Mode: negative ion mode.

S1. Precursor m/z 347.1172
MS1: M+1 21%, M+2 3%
267.1601 = 1000 C15H23O4- (loss of SO3)
347.1172 = 574 C15H23O7S- precursor
155.1077 = 216 C9H15O2- (loss of C6H8O5S)
205.1598 = 111 C14H21O- (loss of CH2O6S)
223.1704 = 102 C14H23O2- (loss of CO5S)
303.1273 = 91 C14H23O5S- (loss of CO2)
329.1068 = 63 C15H21O6S- (loss of H2O)
Call: Ion C15H23O7S-, likely [M-H]- of C15H24O7S; structure open. Observed at 44.8 min. Collision energy 35.

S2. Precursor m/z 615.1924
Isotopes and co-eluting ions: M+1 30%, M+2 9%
541.1573 = 1000 C24H29O14- (loss of C3H6O2)
571.2040 = 741 C26H35O14- (loss of CO2)
553.1942 = 625 C26H33O13- (loss of CH2O3)
417.1041 = 333 C17H21O12- (loss of C10H14O4)
399.0935 = 271 C17H19O11-
373.1140 = 83 C16H21O10-
552.5214 = 74
241.0730 = 57
573.1836 = 57 C25H33O15- (loss of C2H2O)
480.4557 = 49
Call: Best ion formula, uncertain: C27H35O16-. Observed at 45.5 min. Collision energy 35.

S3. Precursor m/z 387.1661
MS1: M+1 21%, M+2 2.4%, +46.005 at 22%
327.1444 = 1000 C16H23O7- (loss of C2H4O2)
345.1550 = 779 C16H25O8- (loss of C2H2O)
225.1130 = 59 C12H17O4- (loss of C6H10O5)
Call: Best ion formula, uncertain: C18H27O9-. Observed at 45.6 min. Collision energy 35.

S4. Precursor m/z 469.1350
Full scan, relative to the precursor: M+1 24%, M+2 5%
325.0922 = 1000 C15H17O8- (loss of C6H8O4)
367.1028 = 402 C17H19O9- (loss of C4H6O3)
326.0957 = 152
407.1340 = 81 C20H23O9- (loss of CH2O3)
368.1060 = 70
Call: Ion C21H25O12-, likely [M-H]- of C21H26O12; structure open. Observed at 45.8 min. Collision energy 35.

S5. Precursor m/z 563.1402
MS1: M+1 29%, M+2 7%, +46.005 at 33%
269.0451 = 1000 C15H9O5-
431.0975 = 125 C21H19O10- (loss of C5H8O4)
270.0486 = 92
Call: Neutral formula C26H28O14 ([M-H]-); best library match Apiin, SMILES OC1C(CO)OC(Oc2cc(O)c3c(=O)cc(-c4ccc(O)cc4)oc3c2)C(OC2OCC(O)(CO)C2O)C1O. Ambiguous: Ambocin (O=c1c(-c2ccc(O)cc2)coc2cc(OC3OC(COC4OCC(O)(CO)C4O)C(O)C(O)C3O)cc(O)c12) fits too. Observed at 46.1 min. Collision energy 35.

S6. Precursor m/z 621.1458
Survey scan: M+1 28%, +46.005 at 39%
285.0407 = 1000 C15H9O6-
579.1368 = 141 C26H27O15- (loss of C2H2O)
561.1262 = 99 C26H25O14- (loss of C2H4O2)
471.0932 = 61 C23H19O11- (loss of C5H10O5)
489.1044 = 44 C23H21O12- (loss of C5H8O4)
Call: Ion C28H29O16-, likely [M-H]- of C28H30O16; structure open. Observed at 47.1 min. Collision energy 35.

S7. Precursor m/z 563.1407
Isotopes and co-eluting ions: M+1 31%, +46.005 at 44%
269.0458 = 1000 C15H9O5-
431.0987 = 256 C21H19O10- (loss of C5H8O4)
503.3235 = 93
443.0987 = 53 C22H19O10- (loss of C4H8O4)
270.0493 = 51
Call: Level 2: Apiin | C26H28O14 | [M-H]- | O=c1cc(-c2ccc(O)cc2)oc2cc(OC3OC(CO)C(O)C(O)C3OC3OCC(O)(CO)C3O)cc(O)c12 No standard was run, so an isomer is possible. Observed at 47.2 min. Collision energy 35.

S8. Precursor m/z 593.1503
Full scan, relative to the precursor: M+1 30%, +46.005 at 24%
301.0714 = 1000 C16H13O6-
299.0560 = 165 C16H11O6-
475.1237 = 150 C23H23O11- (loss of C4H6O4)
343.0817 = 136 C18H15O7-
300.0590 = 120
242.0586 = 100
199.0398 = 95 C12H7O3-
325.0708 = 83 C18H13O6-
284.0320 = 69
433.1134 = 65 C21H21O10- (loss of C6H8O5)
Call: Ion C27H29O15-, likely [M-H]- of C27H30O15; structure open. Observed at 47.4 min. Collision energy 35.

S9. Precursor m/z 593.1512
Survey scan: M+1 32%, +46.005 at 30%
299.0563 = 1000 C16H11O6-
284.0328 = 177 C15H8O6-•
341.0676 = 44 C18H13O7-
Call: Ion formula C27H29O15-; adduct and structure open. Observed at 48.1 min. Collision energy 35.

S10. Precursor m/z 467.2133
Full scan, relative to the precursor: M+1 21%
291.1810 = 1000 C14H27O6- (loss of C6H8O6)
407.1913 = 823 C18H31O10- (loss of C2H4O2)
449.2025 = 802 C20H33O11- (loss of H2O)
175.0246 = 412 C6H7O6-
405.2127 = 263 C19H33O9- (loss of CH2O3)
161.0453 = 156 C6H9O5-
349.1858 = 146 C16H29O8- (loss of C4H6O4)
292.1844 = 117
387.1971 = 107
315.7365 = 106
Call: Ion formula C20H35O12-; adduct and structure open. Observed at 48.1 min. Collision energy 35.

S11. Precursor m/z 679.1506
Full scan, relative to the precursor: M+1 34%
635.1606 = 1000 C29H31O16- (loss of CO2)
636.1645 = 452
637.1694 = 130
Call: Ion formula C30H31O18-; adduct and structure open. Observed at 49.3 min. Collision energy 35.
Chance of each structure for C30H32O18 [M-H]-: Kaempferol 3-(6G-malonylneohesperidoside), CC1OC(OC2C(Oc3c(-c4ccc(O)cc4)oc4cc(O)cc(O)c4c3=O)OC(COC(=O)CC(=O)O)C(O)C2O)C(O)C(O)C1O (0.10) | Luteolin 7-(6''-malonylneohesperidoside), CC1OC(OC2C(Oc3cc(O)c4c(=O)cc(-c5ccc(O)c(O)c5)oc4c3)OC(COC(=O)CC(=O)O)C(O)C2O)C(O)C(O)C1O (0.04) | something else (0.86)

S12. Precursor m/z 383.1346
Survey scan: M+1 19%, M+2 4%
179.0713 = 1000 C10H11O3-
180.0746 = 125
164.0479 = 102 C9H8O3-•
Call: Ion C18H23O9-, likely [M-H]- of C18H24O9; structure open. Observed at 49.6 min. Collision energy 35.

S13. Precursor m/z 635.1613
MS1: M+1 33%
299.0555 = 1000 C16H11O6-
593.1493 = 319 C27H29O15- (loss of C2H2O)
575.1394 = 282 C27H27O14- (loss of C2H4O2)
284.0322 = 146 C15H8O6-•
473.1074 = 56 C23H21O11- (loss of C6H10O5)
Call: Ion formula C29H31O16-; adduct and structure open. Observed at 49.8 min. Collision energy 35.

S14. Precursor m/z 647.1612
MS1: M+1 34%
605.1510 = 1000 C28H29O15- (loss of C2H2O)
587.1413 = 505 C28H27O14- (loss of C2H4O2)
606.1545 = 431
588.1442 = 208
Call: Ion formula C30H31O16-; adduct and structure open. Observed at 50.2 min. Collision energy 35.

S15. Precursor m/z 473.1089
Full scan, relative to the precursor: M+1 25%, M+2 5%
269.0452 = 1000 C15H9O5-
268.0374 = 535 C15H8O5-•
473.1086 = 211 C23H21O11- precursor
311.0555 = 118 C17H11O6- (loss of C6H10O5)
Call: Ion formula C23H21O11-; adduct and structure open. Observed at 50.7 min. Collision energy 35.

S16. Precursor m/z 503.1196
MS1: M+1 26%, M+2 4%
488.0959 = 1000 C23H20O12-•
503.1197 = 255 C24H23O12- precursor
299.0561 = 196 C16H11O6-
298.0484 = 80
489.1005 = 43
Call: Ion formula C24H23O12-; adduct and structure open. Observed at 51.4 min. Collision energy 35.

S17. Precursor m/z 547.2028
241.1083 = 1000 C12H17O5-
269.0457 = 989 C15H9O5-
199.0976 = 930 C10H15O4-
253.0508 = 867 C15H9O4-
325.1292 = 726 C16H21O7-
385.1500 = 635 C18H25O9- (loss of C6H10O5)
487.1830 = 362 C22H31O12- (loss of C2H4O2)
263.0774 = 323 C10H15O8-
427.1612 = 311 C20H27O10- (loss of C4H8O4)
415.1031 = 267 C21H19O9- (loss of C3H16O5)
Call: Ion formula C24H35O14-; adduct and structure open. Observed at 51.8 min. Collision energy 35.

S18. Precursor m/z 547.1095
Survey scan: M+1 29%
503.1200 = 1000 C24H23O12- (loss of CO2)
504.1236 = 590
299.0563 = 432 C16H11O6-
269.0459 = 375 C15H9O5-
199.0977 = 299 C10H15O4-
325.1297 = 257
241.1084 = 250
487.1830 = 222
253.0509 = 196 C15H9O4-
505.1931 = 188
Call: Ion C25H23O14-, likely [M-H]- of C25H24O14; structure open. Observed at 51.9 min. Collision energy 35.

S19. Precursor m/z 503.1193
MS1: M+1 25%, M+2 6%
488.0956 = 1000 C23H20O12-•
299.0558 = 448 C16H11O6-
503.1191 = 357 C24H23O12- precursor
298.0481 = 200 C16H10O6-•
443.0980 = 134 C22H19O10- (loss of C2H4O2)
284.0324 = 90
489.0999 = 53
313.0350 = 46 C16H9O7- (loss of C8H14O5)
Call: Ion formula C24H23O12-; adduct and structure open. Observed at 52.0 min. Collision energy 35.

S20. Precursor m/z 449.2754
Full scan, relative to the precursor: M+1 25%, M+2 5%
287.2228 = 1000 C16H31O4- (loss of C6H10O5)
449.2758 = 452 C22H41O9- precursor
431.2655 = 174 C22H39O8- (loss of H2O)
269.2123 = 48 C16H29O3- (loss of C6H12O6)
Call: Ion C22H41O9-, likely [M-H]- of C22H42O9; structure open. Observed at 53.6 min. Collision energy 35.

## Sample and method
Listed for the study as a whole: Petroselinum crispum, blank sample
Instrument: LTQ-FT (Thermo Fisher Scientific)
Run details: cultivar: Paramount; tissue: shoot; organism: Petroselinum crispum; treatment: greenhouse grown
Data set: LC-MS analysis of parsley
